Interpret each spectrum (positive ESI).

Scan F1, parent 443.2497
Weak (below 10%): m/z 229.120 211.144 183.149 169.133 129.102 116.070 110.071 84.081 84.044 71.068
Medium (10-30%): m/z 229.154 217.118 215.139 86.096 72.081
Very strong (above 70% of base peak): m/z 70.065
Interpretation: C20H35N4O7+; most likely C20H34N4O7 as [M+H]+. No structure assigned. RT = 2.2 min.
Peak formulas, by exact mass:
229.154 C11H21N2O3+
217.118 C9H17N2O4+
215.139 C10H19N2O3+
116.070 C5H10NO2+
110.071 C5H8N3+
86.096 C5H12N+
84.081 C5H10N+
84.044 C4H6NO+
72.081 C4H10N+
70.065 C4H8N+

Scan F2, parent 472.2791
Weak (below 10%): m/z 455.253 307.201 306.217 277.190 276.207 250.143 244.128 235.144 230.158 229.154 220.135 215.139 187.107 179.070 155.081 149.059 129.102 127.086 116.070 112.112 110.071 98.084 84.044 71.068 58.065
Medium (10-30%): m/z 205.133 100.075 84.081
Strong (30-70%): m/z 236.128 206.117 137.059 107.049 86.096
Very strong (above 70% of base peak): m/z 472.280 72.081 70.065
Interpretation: C26H38N3O5+; most likely C26H37N3O5 as [M+H]+. No structure assigned. Class: Phenols. RT = 2.3 min.
Chance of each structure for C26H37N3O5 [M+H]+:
COc1cc(CCC(=O)NCCCN(CCCCN)C(=O)CCc2ccc(O)cc2)ccc1O (in silico) (12%)
COc1cc(CCC(=O)N(CCCCN)CCCNC(=O)CCc2ccc(O)cc2)ccc1O (in silico) (5%)
other (83%)
Peak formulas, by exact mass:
472.280 C26H38N3O5+ (precursor)
455.253 C26H35N2O5+
236.128 C13H18NO3+
235.144 C13H19N2O2+
229.154 C11H21N2O3+
215.139 C10H19N2O3+
206.117 C12H16NO2+
205.133 C12H17N2O+
179.070 C10H11O3+
149.059 C9H9O2+
137.059 C8H9O2+
129.102 C6H13N2O+
116.070 C5H10NO2+
112.112 C7H14N+
110.071 C5H8N3+
107.049 C7H7O+
100.075 C5H10NO+
86.096 C5H12N+
84.081 C5H10N+
84.044 C4H6NO+
72.081 C4H10N+
70.065 C4H8N+

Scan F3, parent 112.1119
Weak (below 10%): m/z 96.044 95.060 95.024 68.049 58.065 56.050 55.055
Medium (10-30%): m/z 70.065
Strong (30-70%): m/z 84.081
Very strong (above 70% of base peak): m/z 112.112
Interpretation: Ion formula C7H14N+; adduct and structure open. RT = 2.3 min.
Peak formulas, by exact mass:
112.112 C7H14N+ (precursor)
84.081 C5H10N+
70.065 C4H8N+
68.049 C4H6N+
56.050 C3H6N+
55.055 C4H7+

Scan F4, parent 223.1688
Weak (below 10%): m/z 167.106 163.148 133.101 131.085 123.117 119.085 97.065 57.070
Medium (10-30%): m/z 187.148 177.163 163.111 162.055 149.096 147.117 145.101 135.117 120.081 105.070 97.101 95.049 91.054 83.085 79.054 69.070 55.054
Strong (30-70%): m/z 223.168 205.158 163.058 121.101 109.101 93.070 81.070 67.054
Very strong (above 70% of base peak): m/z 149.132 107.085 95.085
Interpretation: The ion is best explained as C14H23O2+. RT = 2.5 min.
Peak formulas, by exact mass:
223.168 C14H23O2+ (precursor)
205.158 C14H21O+
187.148 C14H19+
177.163 C13H21+
167.106 C10H15O2+
163.148 C12H19+
163.111 C11H15O+
149.132 C11H17+
149.096 C10H13O+
147.117 C11H15+
145.101 C11H13+
135.117 C10H15+
133.101 C10H13+
123.117 C9H15+
121.101 C9H13+
119.085 C9H11+
109.101 C8H13+
107.085 C8H11+
105.070 C8H9+
97.101 C7H13+
97.065 C6H9O+
95.085 C7H11+
95.049 C6H7O+
93.070 C7H9+
91.054 C7H7+
83.085 C6H11+
81.070 C6H9+
79.054 C6H7+
69.070 C5H9+
67.054 C5H7+
57.070 C4H9+
55.054 C4H7+

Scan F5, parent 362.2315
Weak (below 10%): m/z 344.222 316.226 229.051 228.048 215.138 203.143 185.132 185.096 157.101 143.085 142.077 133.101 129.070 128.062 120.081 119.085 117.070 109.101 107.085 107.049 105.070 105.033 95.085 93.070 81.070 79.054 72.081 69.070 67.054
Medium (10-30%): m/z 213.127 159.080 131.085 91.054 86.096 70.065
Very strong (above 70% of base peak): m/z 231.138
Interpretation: C21H32NO4+; most likely C21H31NO4 as [M+H]+. No structure assigned. RT = 2.5 min.
Peak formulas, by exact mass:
344.222 C21H30NO3+
316.226 C20H30NO2+
231.138 C15H19O2+
213.127 C15H17O+
203.143 C14H19O+
185.132 C14H17+
185.096 C13H13O+
159.080 C11H11O+
157.101 C12H13+
143.085 C11H11+
131.085 C10H11+
129.070 C10H9+
120.081 C8H10N+
119.085 C9H11+
107.085 C8H11+
107.049 C7H7O+
105.070 C8H9+
95.085 C7H11+
93.070 C7H9+
91.054 C7H7+
86.096 C5H12N+
81.070 C6H9+
79.054 C6H7+
70.065 C4H8N+

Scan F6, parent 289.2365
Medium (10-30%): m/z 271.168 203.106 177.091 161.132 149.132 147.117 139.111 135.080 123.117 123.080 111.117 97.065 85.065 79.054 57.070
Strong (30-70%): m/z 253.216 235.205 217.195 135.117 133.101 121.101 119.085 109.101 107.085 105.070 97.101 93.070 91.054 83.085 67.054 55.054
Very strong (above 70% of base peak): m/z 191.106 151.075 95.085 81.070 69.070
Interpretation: C16H33O4+; most likely C16H32O4 as [M+H]+. No structure assigned. RT = 2.6 min.
Chance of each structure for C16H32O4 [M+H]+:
10,16-dihydroxyhexadecanoic acid, O=C(O)CCCCCCCCC(O)CCCCCCO (7%)
6,16-dihydroxyhexadecanoic acid, O=C(O)CCCCC(O)CCCCCCCCCCO (4%)
other (89%)
Peak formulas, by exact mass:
253.216 C16H29O2+
235.205 C16H27O+
217.195 C16H25+
149.132 C11H17+
147.117 C11H15+
139.111 C9H15O+
135.117 C10H15+
135.080 C9H11O+
133.101 C10H13+
123.117 C9H15+
123.080 C8H11O+
121.101 C9H13+
119.085 C9H11+
111.117 C8H15+
109.101 C8H13+
107.085 C8H11+
105.070 C8H9+
97.101 C7H13+
97.065 C6H9O+
95.085 C7H11+
93.070 C7H9+
91.054 C7H7+
85.065 C5H9O+
83.085 C6H11+
81.070 C6H9+
79.054 C6H7+
69.070 C5H9+
67.054 C5H7+
57.070 C4H9+
55.054 C4H7+

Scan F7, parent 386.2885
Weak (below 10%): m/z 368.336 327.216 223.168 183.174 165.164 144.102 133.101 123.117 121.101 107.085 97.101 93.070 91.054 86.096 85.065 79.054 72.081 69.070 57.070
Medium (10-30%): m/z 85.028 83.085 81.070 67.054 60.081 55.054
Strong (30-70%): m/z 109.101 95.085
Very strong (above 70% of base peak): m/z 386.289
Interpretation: Ion formula C21H40NO5+; adduct and structure open. RT = 2.7 min.
Peak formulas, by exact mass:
386.289 C21H40NO5+ (precursor)
327.216 C18H31O5+
183.174 C12H23O+
165.164 C12H21+
144.102 C7H14NO2+
123.117 C9H15+
109.101 C8H13+
97.101 C7H13+
95.085 C7H11+
93.070 C7H9+
85.028 C4H5O2+
83.085 C6H11+
81.070 C6H9+
79.054 C6H7+
69.070 C5H9+
67.054 C5H7+
60.081 C3H10N+
55.054 C4H7+

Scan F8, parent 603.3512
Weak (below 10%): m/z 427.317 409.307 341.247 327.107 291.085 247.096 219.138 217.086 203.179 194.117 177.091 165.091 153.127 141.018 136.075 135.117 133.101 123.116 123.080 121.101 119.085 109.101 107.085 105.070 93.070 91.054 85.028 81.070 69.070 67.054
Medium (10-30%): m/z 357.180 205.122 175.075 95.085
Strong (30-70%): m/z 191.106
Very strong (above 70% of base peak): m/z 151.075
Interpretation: Ion formula C34H51O9+; adduct and structure open. RT = 2.8 min.
Peak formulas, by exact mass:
291.085 C15H15O6+
247.096 C14H15O4+
219.138 C14H19O2+
217.086 C13H13O3+
205.122 C13H17O2+
191.106 C12H15O2+
177.091 C11H13O2+
175.075 C11H11O2+
165.091 C10H13O2+
151.075 C9H11O2+
135.117 C10H15+
123.116 C9H15+
123.080 C8H11O+
121.101 C9H13+
109.101 C8H13+
107.085 C8H11+
105.070 C8H9+
95.085 C7H11+
93.070 C7H9+
81.070 C6H9+
67.054 C5H7+

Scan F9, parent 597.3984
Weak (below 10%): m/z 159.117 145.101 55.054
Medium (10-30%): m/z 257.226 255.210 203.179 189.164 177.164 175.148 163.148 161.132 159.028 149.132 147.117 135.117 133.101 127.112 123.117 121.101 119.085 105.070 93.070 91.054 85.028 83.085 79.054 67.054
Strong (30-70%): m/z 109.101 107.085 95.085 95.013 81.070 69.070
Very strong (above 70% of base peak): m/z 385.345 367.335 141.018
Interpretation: C33H57O9+; most likely C33H56O9 as [M+H]+. No structure assigned. Class: Steroids and steroid derivatives. RT = 2.9 min.
Peak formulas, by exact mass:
385.345 C27H45O+
367.335 C27H43+
257.226 C19H29+
255.210 C19H27+
203.179 C15H23+
189.164 C14H21+
177.164 C13H21+
175.148 C13H19+
163.148 C12H19+
161.132 C12H17+
159.117 C12H15+
159.028 C6H7O5+
149.132 C11H17+
147.117 C11H15+
145.101 C11H13+
141.018 C6H5O4+
135.117 C10H15+
133.101 C10H13+
127.112 C8H15O+
123.117 C9H15+
121.101 C9H13+
119.085 C9H11+
109.101 C8H13+
107.085 C8H11+
105.070 C8H9+
95.085 C7H11+
95.013 C5H3O2+
93.070 C7H9+
91.054 C7H7+
85.028 C4H5O2+
83.085 C6H11+
81.070 C6H9+
79.054 C6H7+
69.070 C5H9+
67.054 C5H7+
55.054 C4H7+

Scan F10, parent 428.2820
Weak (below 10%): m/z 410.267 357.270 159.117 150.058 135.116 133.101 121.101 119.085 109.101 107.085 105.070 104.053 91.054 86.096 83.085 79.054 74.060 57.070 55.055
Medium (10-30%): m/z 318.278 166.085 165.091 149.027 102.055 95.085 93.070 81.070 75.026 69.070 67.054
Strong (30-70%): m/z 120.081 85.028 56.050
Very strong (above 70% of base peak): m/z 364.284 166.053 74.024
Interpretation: C23H42NO4S+; most likely C23H41NO4S as [M+H]+. No structure assigned. Class: Carboxylic acids and derivatives. RT = 3.0 min.
Peak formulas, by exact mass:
364.284 C22H38NO3+
318.278 C21H36NO+
166.085 C9H12NO2+
166.053 C5H12NO3S+
165.091 C10H13O2+
150.058 C5H12NO2S+
149.027 C5H9O3S+
135.116 C10H15+
133.101 C10H13+
121.101 C9H13+
120.081 C8H10N+
119.085 C9H11+
109.101 C8H13+
107.085 C8H11+
105.070 C8H9+
104.053 C4H10NS+
102.055 C4H8NO2+
95.085 C7H11+
93.070 C7H9+
91.054 C7H7+
86.096 C5H12N+
85.028 C4H5O2+
83.085 C6H11+
81.070 C6H9+
79.054 C6H7+
74.024 C2H4NO2+
69.070 C5H9+
67.054 C5H7+
56.050 C3H6N+
55.055 C4H7+

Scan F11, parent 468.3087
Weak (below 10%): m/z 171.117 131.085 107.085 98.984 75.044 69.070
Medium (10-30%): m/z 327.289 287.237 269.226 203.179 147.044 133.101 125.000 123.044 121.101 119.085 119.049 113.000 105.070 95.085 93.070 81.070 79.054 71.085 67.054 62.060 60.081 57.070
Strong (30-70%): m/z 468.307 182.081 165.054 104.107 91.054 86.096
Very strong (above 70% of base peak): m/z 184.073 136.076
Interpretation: Formula only (level 4): ion C29H42NO4+; adduct uncertain. RT = 3.1 min.
Peak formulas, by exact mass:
468.307 C29H42NO4+ (precursor)
287.237 C20H31O+
269.226 C20H29+
203.179 C15H23+
184.073 C9H12O4+•
182.081 C9H12NO3+
171.117 C13H15+
165.054 C9H9O3+
147.044 C9H7O2+
136.076 C8H10NO+
133.101 C10H13+
131.085 C10H11+
123.044 C7H7O2+
121.101 C9H13+
119.085 C9H11+
119.049 C8H7O+
107.085 C8H11+
105.070 C8H9+
104.107 C5H14NO+
95.085 C7H11+
93.070 C7H9+
91.054 C7H7+
86.096 C5H12N+
81.070 C6H9+
79.054 C6H7+
75.044 C3H7O2+
71.085 C5H11+
69.070 C5H9+
67.054 C5H7+
62.060 C2H8NO+
60.081 C3H10N+
57.070 C4H9+

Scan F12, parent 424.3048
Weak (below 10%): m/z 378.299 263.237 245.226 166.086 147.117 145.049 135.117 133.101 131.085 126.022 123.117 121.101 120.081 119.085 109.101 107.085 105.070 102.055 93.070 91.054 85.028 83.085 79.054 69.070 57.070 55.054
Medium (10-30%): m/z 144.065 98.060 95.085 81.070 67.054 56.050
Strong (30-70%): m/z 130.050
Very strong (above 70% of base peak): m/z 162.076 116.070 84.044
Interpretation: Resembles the [M+H]+ spectrum of FA 19:2 amide of aminoadipate (m/z 438.3214); the precursor differs by -CH2. Ion C24H42NO5+, neutral C24H41NO5. Treat the relationship as a lead only. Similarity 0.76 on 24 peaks. RT = 3.1 min.
Peak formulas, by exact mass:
166.086 C9H12NO2+
162.076 C6H12NO4+
147.117 C11H15+
145.049 C6H9O4+
144.065 C6H10NO3+
135.117 C10H15+
133.101 C10H13+
130.050 C5H8NO3+
121.101 C9H13+
120.081 C8H10N+
119.085 C9H11+
116.070 C5H10NO2+
109.101 C8H13+
107.085 C8H11+
105.070 C8H9+
102.055 C4H8NO2+
98.060 C5H8NO+
95.085 C7H11+
93.070 C7H9+
91.054 C7H7+
85.028 C4H5O2+
84.044 C4H6NO+
83.085 C6H11+
81.070 C6H9+
79.054 C6H7+
69.070 C5H9+
67.054 C5H7+
57.070 C4H9+
56.050 C3H6N+
55.054 C4H7+

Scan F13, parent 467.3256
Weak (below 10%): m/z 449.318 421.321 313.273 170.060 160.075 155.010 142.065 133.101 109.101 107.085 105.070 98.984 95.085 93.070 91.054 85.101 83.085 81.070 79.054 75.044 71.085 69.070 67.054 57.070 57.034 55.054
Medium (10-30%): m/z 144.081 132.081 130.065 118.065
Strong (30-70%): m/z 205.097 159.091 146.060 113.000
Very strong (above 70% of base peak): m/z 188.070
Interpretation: C29H43N2O3+; most likely C29H42N2O3 as [M+H]+. No structure assigned. Class: Carboxylic acids and derivatives. RT = 3.2 min.
Peak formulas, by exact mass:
421.321 C28H41N2O+
313.273 C19H37O3+
205.097 C11H13N2O2+
188.070 C11H10NO2+
170.060 C11H8NO+
159.091 C10H11N2+
146.060 C9H8NO+
144.081 C10H10N+
132.081 C9H10N+
130.065 C9H8N+
118.065 C8H8N+
95.085 C7H11+
81.070 C6H9+
75.044 C3H7O2+
71.085 C5H11+
67.054 C5H7+
57.070 C4H9+

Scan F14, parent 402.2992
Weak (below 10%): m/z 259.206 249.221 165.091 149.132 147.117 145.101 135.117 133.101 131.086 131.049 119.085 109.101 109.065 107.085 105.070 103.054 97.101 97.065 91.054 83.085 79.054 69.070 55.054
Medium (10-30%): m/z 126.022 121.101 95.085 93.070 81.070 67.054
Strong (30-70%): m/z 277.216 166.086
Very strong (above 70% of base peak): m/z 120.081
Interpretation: C25H40NO3+; most likely C25H39NO3 as [M+H]+. No structure assigned. Class: Carboxylic acids and derivatives. RT = 3.2 min.
Peak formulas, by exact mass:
277.216 C18H29O2+
166.086 C9H12NO2+
135.117 C10H15+
121.101 C9H13+
120.081 C8H10N+
109.101 C8H13+
109.065 C7H9O+
107.085 C8H11+
103.054 C8H7+
97.065 C6H9O+
95.085 C7H11+
93.070 C7H9+
91.054 C7H7+
83.085 C6H11+
81.070 C6H9+
79.054 C6H7+
69.070 C5H9+
67.054 C5H7+
55.054 C4H7+

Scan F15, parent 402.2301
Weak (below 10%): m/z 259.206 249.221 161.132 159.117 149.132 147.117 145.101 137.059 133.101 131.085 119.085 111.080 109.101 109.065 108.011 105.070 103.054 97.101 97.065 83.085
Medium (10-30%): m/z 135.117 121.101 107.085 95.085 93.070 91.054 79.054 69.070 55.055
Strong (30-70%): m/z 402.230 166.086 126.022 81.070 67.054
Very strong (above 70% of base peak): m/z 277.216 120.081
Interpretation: Formula only (level 4): C20H35NO5S, [M+H]+. RT = 3.3 min.
Peak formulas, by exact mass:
402.230 C20H36NO5S+ (precursor)
277.216 C18H29O2+
259.206 C18H27O+
249.221 C17H29O+
166.086 C9H12NO2+
159.117 C12H15+
149.132 C11H17+
147.117 C11H15+
145.101 C11H13+
135.117 C10H15+
133.101 C10H13+
131.085 C10H11+
126.022 C2H8NO3S+
121.101 C9H13+
120.081 C8H10N+
119.085 C9H11+
109.101 C8H13+
109.065 C7H9O+
107.085 C8H11+
105.070 C8H9+
97.065 C6H9O+
95.085 C7H11+
93.070 C7H9+
91.054 C7H7+
83.085 C6H11+
81.070 C6H9+
79.054 C6H7+
69.070 C5H9+
67.054 C5H7+
55.055 C4H7+

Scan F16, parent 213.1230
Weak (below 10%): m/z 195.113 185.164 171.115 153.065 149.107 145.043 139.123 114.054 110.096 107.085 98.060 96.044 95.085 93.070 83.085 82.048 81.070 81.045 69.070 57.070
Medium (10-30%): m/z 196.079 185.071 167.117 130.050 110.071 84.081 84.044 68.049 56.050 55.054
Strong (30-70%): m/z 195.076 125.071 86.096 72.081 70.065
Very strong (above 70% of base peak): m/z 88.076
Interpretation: Ion formula C10H17N2O3+; adduct and structure open. RT = 3.8 min.
Peak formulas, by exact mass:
195.113 C10H15N2O2+
167.117 C9H15N2O+
153.065 C7H9N2O2+
149.107 C9H13N2+
139.123 C8H15N2+
130.050 C5H8NO3+
125.071 C6H9N2O+
114.054 C5H8NO2+
110.096 C7H12N+
107.085 C8H11+
98.060 C5H8NO+
96.044 C5H6NO+
95.085 C7H11+
93.070 C7H9+
88.076 C4H10NO+
86.096 C5H12N+
84.081 C5H10N+
84.044 C4H6NO+
83.085 C6H11+
81.070 C6H9+
81.045 C4H5N2+
72.081 C4H10N+
70.065 C4H8N+
69.070 C5H9+
68.049 C4H6N+
57.070 C4H9+
56.050 C3H6N+
55.054 C4H7+

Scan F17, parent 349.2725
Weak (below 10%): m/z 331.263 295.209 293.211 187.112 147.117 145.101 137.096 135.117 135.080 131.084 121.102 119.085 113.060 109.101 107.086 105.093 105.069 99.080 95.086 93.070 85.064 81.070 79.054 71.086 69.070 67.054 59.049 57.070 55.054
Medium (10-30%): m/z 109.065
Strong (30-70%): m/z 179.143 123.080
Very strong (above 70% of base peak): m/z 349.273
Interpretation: Ion formula C22H37O3+; adduct and structure open. Class: Fatty Acyls. RT = 4.4 min.
Peak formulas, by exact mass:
349.273 C22H37O3+ (precursor)
331.263 C22H35O2+
293.211 C18H29O3+
179.143 C12H19O+
137.096 C9H13O+
135.080 C9H11O+
123.080 C8H11O+
119.085 C9H11+
109.065 C7H9O+
95.086 C7H11+
93.070 C7H9+
81.070 C6H9+
79.054 C6H7+
69.070 C5H9+
67.054 C5H7+
57.070 C4H9+

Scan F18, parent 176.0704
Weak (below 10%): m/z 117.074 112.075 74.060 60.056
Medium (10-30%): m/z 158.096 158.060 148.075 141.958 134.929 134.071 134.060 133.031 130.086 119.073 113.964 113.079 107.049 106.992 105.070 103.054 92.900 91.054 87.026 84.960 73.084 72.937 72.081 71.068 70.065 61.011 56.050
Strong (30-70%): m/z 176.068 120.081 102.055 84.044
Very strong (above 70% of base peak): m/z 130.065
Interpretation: Ion formula C10H10NO2+; adduct and structure open. RT = 5.9 min.
Peak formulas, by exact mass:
158.060 C10H8NO+
148.075 C9H10NO+
134.060 C8H8NO+
130.065 C9H8N+
120.081 C8H10N+
119.073 C8H9N+•
107.049 C7H7O+
105.070 C8H9+
103.054 C8H7+
91.054 C7H7+
84.044 C4H6NO+
56.050 C3H6N+

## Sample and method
Source: Mus musculus
MS platform: Q Exactive
Preparation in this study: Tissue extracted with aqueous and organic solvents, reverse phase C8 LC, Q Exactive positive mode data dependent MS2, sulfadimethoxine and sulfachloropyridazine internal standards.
Sample metadata: treatment: uninfected control; method: C8 reverse phase, positive mode, Q Exactive ddMS2; time: 12 days post infection; material: small intestine contents
Data set: Mice GIMap Small-Intestine Positive
MassIVE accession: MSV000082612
